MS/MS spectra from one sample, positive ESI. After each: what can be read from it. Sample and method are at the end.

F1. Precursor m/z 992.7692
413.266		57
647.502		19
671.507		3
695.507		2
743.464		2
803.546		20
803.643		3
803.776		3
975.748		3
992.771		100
triacylglycerol; TG 62:14; C65H98O6; [M+NH4]+. Observed at 9.8 min.
Annotated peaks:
647.502 = C43H67O4+
975.748 = C65H99O6+ (loss of NH3)
992.771 = C65H102NO6+ (precursor)

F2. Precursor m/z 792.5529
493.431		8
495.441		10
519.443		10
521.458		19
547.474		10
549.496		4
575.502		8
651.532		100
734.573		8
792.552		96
Lipid: PE 40:6 (C45H78NO8P, [M+H]+). Observed at 9.8 min.
Annotated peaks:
495.441 = C31H59O4+
519.443 = C33H59O4+
521.458 = C33H61O4+
547.474 = C35H63O4+
575.502 = C37H67O4+
792.552 = C45H79NO8P+ (precursor)

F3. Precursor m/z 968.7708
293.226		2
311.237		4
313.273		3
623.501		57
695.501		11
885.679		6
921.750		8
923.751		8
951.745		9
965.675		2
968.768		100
triacylglycerol; TG 60:12; C63H98O6; [M+NH4]+. Sum composition; the individual chains are not resolved. Observed at 9.9 min.
Annotated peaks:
293.226 = C22H29+
311.237 = C22H31O+
313.273 = C19H37O3+
623.501 = C41H67O4+
695.501 = C47H67O4+
923.751 = C62H99O5+ (loss of CH3NO)
951.745 = C63H99O6+ (loss of NH3)
968.768 = C63H102NO6+ (precursor)

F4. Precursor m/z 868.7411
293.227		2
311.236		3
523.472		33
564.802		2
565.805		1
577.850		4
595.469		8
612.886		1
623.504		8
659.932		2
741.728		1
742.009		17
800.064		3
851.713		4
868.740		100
Lipid: TG 52:6 (C55H94O6, [M+NH4]+). Observed at 10.0 min.
Annotated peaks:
293.227 = C22H29+
311.236 = C22H31O+
523.472 = C33H63O4+
595.469 = C39H63O4+
623.504 = C41H67O4+
851.713 = C55H95O6+ (loss of NH3)
868.740 = C55H98NO6+ (precursor)

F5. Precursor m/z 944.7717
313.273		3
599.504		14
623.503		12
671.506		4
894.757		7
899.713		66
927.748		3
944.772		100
Lipid: TG 58:10 (C61H98O6, [M+NH4]+). Only the total of carbons and double bonds is known. Observed at 10.1 min.
Annotated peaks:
313.273 = C19H37O3+
599.504 = C39H67O4+
623.503 = C41H67O4+
671.506 = C45H67O4+
894.757 = C57H100NO6+ (loss of C4H2)
899.713 = C59H95O6+ (loss of C2H7N)
927.748 = C61H99O6+ (loss of NH3)
944.772 = C61H102NO6+ (precursor)

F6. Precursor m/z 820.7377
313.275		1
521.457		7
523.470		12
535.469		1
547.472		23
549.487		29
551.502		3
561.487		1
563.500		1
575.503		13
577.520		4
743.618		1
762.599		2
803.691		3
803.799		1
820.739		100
Level 3: TG 48:2 | C51H94O6 | [M+NH4]+. Sum composition; the individual chains are not resolved. Observed at 10.1 min.
Annotated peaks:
313.275 = C19H37O3+
521.457 = C33H61O4+
523.470 = C33H63O4+
547.472 = C35H63O4+
549.487 = C35H65O4+
551.502 = C35H67O4+
563.500 = C36H67O4+
575.503 = C37H67O4+
577.520 = C37H69O4+
820.739 = C51H98NO6+ (precursor)

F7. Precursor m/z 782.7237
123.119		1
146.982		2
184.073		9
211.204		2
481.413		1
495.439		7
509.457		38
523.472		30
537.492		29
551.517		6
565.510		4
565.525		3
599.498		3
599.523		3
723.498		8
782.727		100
Lipid: TG 45:0 (C48H92O6, [M+NH4]+). Observed at 10.2 min.
Annotated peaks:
495.439 = C31H59O4+
509.457 = C32H61O4+
523.472 = C33H63O4+
599.523 = C36H71O6+ (loss of C12H25N)
782.727 = C48H96NO6+ (precursor)

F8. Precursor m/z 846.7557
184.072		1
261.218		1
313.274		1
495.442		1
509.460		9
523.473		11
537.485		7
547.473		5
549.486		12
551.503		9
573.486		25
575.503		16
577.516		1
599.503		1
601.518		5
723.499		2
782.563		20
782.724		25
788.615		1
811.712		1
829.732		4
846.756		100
Ion formula C53H100NO6+; adduct and structure open. Estimated probability 0.99. Observed at 10.2 min.
Annotated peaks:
495.442 = C31H59O4+
523.473 = C33H63O4+
537.485 = C34H65O4+
547.473 = C35H63O4+
549.486 = C35H65O4+
551.503 = C35H67O4+
573.486 = C37H65O4+
575.503 = C37H67O4+
577.516 = C37H69O4+
601.518 = C39H69O4+
782.724 = C48H96NO6+ (loss of C5H4)
829.732 = C53H97O6+ (loss of NH3)
846.756 = C53H100NO6+ (precursor)

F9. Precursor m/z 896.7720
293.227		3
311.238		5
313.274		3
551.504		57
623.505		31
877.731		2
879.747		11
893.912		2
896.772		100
[M+NH4]+ of TG 54:6, C57H98O6 (rule-based lipid annotation). Observed at 10.2 min.
Annotated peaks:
293.227 = C22H29+
311.238 = C22H31O+
313.274 = C19H37O3+
551.504 = C35H67O4+
623.505 = C41H67O4+
879.747 = C57H99O6+ (loss of NH3)
896.772 = C57H102NO6+ (precursor)

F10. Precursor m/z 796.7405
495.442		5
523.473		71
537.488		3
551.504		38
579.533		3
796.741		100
Level 3: TG 46:0 | C49H94O6 | [M+NH4]+. Observed at 10.3 min.
Annotated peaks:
495.442 = C31H59O4+
523.473 = C33H63O4+
537.488 = C34H65O4+
551.504 = C35H67O4+
579.533 = C37H71O4+
796.741 = C49H98NO6+ (precursor)

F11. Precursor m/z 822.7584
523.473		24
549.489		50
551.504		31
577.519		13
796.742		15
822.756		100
Ion formula C51H100NO6+; adduct and structure open. Class: Glycerolipids. Estimated probability 1.00. Observed at 10.3 min.
Annotated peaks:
523.473 = C33H63O4+
549.489 = C35H65O4+
551.504 = C35H67O4+
577.519 = C37H69O4+
796.742 = C49H98NO6+ (loss of C2H2)
822.756 = C51H100NO6+ (precursor)

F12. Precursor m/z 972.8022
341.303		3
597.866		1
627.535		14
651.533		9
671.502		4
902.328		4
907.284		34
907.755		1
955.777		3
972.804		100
triacylglycerol; TG 60:10; C63H102O6; [M+NH4]+. Observed at 10.3 min.
Annotated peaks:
627.535 = C41H71O4+
651.533 = C43H71O4+
671.502 = C45H67O4+
907.755 = C62H99O4+ (loss of CH7NO2)
955.777 = C63H103O6+ (loss of NH3)
972.804 = C63H106NO6+ (precursor)

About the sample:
Organism: Mus musculus
Material: retinal tissue
Time: 1 year old
Genotype: Abca1/Abcg1 double knockout, cone specific
Dataset: Metabolomics Workbench ST000682 - GNPS - Retinal tissue knockout to study efflux of cholesterol (AGCA1/G1 double KO - TY and LysM cre) - part II
